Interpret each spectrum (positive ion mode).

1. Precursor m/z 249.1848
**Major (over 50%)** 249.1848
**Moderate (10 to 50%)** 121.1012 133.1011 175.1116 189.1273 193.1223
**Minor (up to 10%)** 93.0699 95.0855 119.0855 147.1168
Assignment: Ion formula C16H25O2+; adduct and structure open. (p = 1.00). RT = 10.4 min.
Peak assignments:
  93.0699 = C7H9+ loss of C9H16O2
  95.0855 = C7H11+ loss of C9H14O2
  119.0855 = C9H11+ loss of C7H14O2
  121.1012 = C9H13+ loss of C7H12O2
  133.1011 = C10H13+ loss of C6H12O2
  147.1168 = C11H15+ loss of C5H10O2
  175.1116 = C12H15O+ loss of C4H10O
  189.1273 = C13H17O+ loss of C3H8O
  193.1223 = C12H17O2+ loss of C4H8
  249.1848 = C16H25O2+ (precursor)

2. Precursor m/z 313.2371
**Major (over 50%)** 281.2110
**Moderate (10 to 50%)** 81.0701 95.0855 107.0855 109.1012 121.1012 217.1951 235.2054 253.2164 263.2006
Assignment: Ion formula C18H33O4+; adduct and structure open. (p = 1.00). RT = 10.4 min.
Peak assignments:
  81.0701 = C6H9+
  95.0855 = C7H11+
  107.0855 = C8H11+
  109.1012 = C8H13+
  121.1012 = C9H13+ loss of C9H20O4
  217.1951 = C16H25+ loss of C2H8O4
  235.2054 = C16H27O+ loss of C2H6O3
  253.2164 = C16H29O2+ loss of C2H4O2
  263.2006 = C17H27O2+ loss of CH6O2
  281.2110 = C17H29O3+ loss of CH4O

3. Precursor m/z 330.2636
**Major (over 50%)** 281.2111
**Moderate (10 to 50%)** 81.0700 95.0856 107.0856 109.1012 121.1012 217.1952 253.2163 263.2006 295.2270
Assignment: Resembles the [M+NH4]+ spectrum of Nephrosteranic acid (CCCCCCCCCCCC1OC(=O)C(C)C1C(=O)O, m/z 316.2482); the precursor differs by +CH2. (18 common, 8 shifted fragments) That gives C18H32O4 ([M+NH4]+). The formula is firmer than the structure. RT = 10.4 min.
Peak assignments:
  81.0700 = C6H9+
  95.0856 = C7H11+
  107.0856 = C8H11+
  109.1012 = C8H13+
  121.1012 = C9H13+
  217.1952 = C16H25+ loss of C2H11NO4
  253.2163 = C16H29O2+ loss of C2H7NO2
  263.2006 = C17H27O2+ loss of CH9NO2
  281.2111 = C17H29O3+ loss of CH7NO
  295.2270 = C18H31O3+ loss of H2O + NH3

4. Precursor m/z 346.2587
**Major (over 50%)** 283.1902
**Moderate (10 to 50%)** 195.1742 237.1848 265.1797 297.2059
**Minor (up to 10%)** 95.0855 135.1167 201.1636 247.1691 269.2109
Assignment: C18H36NO5+; most likely C18H32O5 as [M+NH4]+. No structure assigned. (p = 0.98). RT = 10.5 min.
Peak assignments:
  95.0855 = C7H11+
  135.1167 = C10H15+
  195.1742 = C13H23O+ loss of C5H13NO4
  201.1636 = C15H21+ loss of C3H15NO5
  237.1848 = C15H25O2+ loss of C3H11NO3
  247.1691 = C16H23O2+ loss of C2H13NO3
  265.1797 = C16H25O3+ loss of C2H11NO2
  269.2109 = C16H29O3+ loss of C2H7NO2
  283.1902 = C16H27O4+ loss of C2H9NO
  297.2059 = C17H29O4+ loss of CH7NO

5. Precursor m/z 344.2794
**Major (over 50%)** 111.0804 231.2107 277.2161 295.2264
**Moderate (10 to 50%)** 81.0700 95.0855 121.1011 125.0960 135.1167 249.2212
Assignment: Ion formula C19H38NO4+; adduct and structure open. (p = 1.00). RT = 10.5 min.
Peak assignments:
  81.0700 = C6H9+
  95.0855 = C7H11+
  111.0804 = C7H11O+
  121.1011 = C9H13+
  125.0960 = C8H13O+
  135.1167 = C10H15+
  231.2107 = C17H27+ loss of C2H11NO4
  249.2212 = C17H29O+ loss of C2H9NO3
  277.2161 = C18H29O2+ loss of CH9NO2
  295.2264 = C18H31O3+ loss of CH7NO

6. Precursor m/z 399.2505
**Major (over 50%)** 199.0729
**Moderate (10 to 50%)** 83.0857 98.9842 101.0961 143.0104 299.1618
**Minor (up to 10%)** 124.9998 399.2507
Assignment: C18H39O7P, seen as [M+H]+. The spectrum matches Tri(butoxyethyl)phosphate, C(COP(=O)(OCCOCCCC)OCCOCCCC)OCCCC (MSI level 2). (Organic phosphoric acids and derivatives). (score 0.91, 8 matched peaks). RT = 10.5 min.
Peak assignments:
  83.0857 = C6H11+
  98.9842 = H4O4P+
  101.0961 = C6H13O+ (*CCOCCCC)
  124.9998 = C2H6O4P+
  143.0104 = C2H8O5P+
  199.0729 = C6H16O5P+
  299.1618 = C12H28O6P+ (*OP(=O)(OCCOCCCC)OCCOCCCC)
  399.2507 = C18H40O7P+ (precursor)

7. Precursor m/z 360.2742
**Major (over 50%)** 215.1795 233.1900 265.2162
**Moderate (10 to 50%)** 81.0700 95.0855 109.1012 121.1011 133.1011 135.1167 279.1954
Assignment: Ion formula C19H38NO5+; adduct and structure open. (p = 0.99). RT = 10.5 min.
Peak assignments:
  81.0700 = C6H9+
  95.0855 = C7H11+
  109.1012 = C8H13+
  121.1011 = C9H13+
  133.1011 = C10H13+
  135.1167 = C10H15+
  215.1795 = C16H23+ loss of C3H15NO5
  233.1900 = C16H25O+ loss of C3H13NO4
  265.2162 = C17H29O2+ loss of C2H9NO3
  279.1954 = C17H27O3+ loss of C2H11NO2

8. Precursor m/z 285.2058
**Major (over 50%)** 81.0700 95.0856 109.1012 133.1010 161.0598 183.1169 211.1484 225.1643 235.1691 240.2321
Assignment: Ion formula C16H29O4+; adduct and structure open. (p = 0.96). RT = 10.6 min.
Peak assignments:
  81.0700 = C6H9+
  95.0856 = C7H11+ loss of C9H18O4
  109.1012 = C8H13+ loss of C8H16O4
  133.1010 = C10H13+ loss of C6H16O4
  183.1169 = C14H15+ loss of C2H14O4
  235.1691 = C15H23O2+ loss of CH6O2

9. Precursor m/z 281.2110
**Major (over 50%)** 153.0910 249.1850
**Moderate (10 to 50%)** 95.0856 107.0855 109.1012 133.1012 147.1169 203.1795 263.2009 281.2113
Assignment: Ion formula C17H29O3+; adduct and structure open. (p = 0.99). RT = 10.6 min.
Peak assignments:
  95.0856 = C7H11+ loss of C10H18O3
  107.0855 = C8H11+ loss of C9H18O3
  109.1012 = C8H13+ loss of C9H16O3
  133.1012 = C10H13+ loss of C7H16O3
  147.1169 = C11H15+ loss of C6H14O3
  153.0910 = C9H13O2+ loss of C8H16O
  203.1795 = C15H23+ loss of C2H6O3
  249.1850 = C16H25O2+ loss of CH4O
  263.2009 = C17H27O2+ loss of H2O
  281.2113 = C17H29O3+ (precursor)

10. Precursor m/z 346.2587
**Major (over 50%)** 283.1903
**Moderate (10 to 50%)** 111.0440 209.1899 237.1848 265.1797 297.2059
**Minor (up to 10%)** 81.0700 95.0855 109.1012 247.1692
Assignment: C18H36NO5+; most likely C18H32O5 as [M+NH4]+. No structure assigned. (p = 0.99). RT = 10.6 min.
Peak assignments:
  81.0700 = C6H9+
  95.0855 = C7H11+
  109.1012 = C8H13+
  111.0440 = C6H7O2+
  209.1899 = C14H25O+ loss of C4H11NO4
  237.1848 = C15H25O2+ loss of C3H11NO3
  247.1692 = C16H23O2+ loss of C2H13NO3
  265.1797 = C16H25O3+ loss of C2H11NO2
  283.1903 = C16H27O4+ loss of C2H9NO
  297.2059 = C17H29O4+ loss of CH7NO

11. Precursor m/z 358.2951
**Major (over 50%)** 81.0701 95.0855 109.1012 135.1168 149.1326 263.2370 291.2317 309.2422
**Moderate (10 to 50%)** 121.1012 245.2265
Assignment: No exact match. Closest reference: MG 18:2 ([M+NH4]+ 372.3108), shifted by -14.0157 (-CH2). (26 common, 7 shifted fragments) Likely C20H36O4, observed as [M+NH4]+. The scaffold is a hypothesis. RT = 10.6 min.
Peak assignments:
  81.0701 = C6H9+
  95.0855 = C7H11+
  109.1012 = C8H13+
  121.1012 = C9H13+
  135.1168 = C10H15+
  149.1326 = C11H17+
  245.2265 = C18H29+ loss of C2H11NO4
  263.2370 = C18H31O+ loss of C2H9NO3

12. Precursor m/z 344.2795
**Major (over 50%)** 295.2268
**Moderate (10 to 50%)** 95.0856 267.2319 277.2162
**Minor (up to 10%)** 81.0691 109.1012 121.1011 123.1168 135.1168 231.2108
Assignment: Ion formula C19H38NO4+; adduct and structure open. Likely class: Fatty Acyls. (p = 1.00). RT = 10.6 min.
Peak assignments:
  81.0691 = C6H9+
  95.0856 = C7H11+
  109.1012 = C8H13+
  121.1011 = C9H13+
  123.1168 = C9H15+
  135.1168 = C10H15+
  231.2108 = C17H27+ loss of C2H11NO4
  267.2319 = C17H31O2+ loss of C2H7NO2
  277.2162 = C18H29O2+ loss of CH9NO2
  295.2268 = C18H31O3+ loss of CH7NO

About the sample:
Acquired on: Q Exactive
Sample metadata: run type: standard; material: DOM standard
Project: Moorea2021 Diel PearlJam Recharge
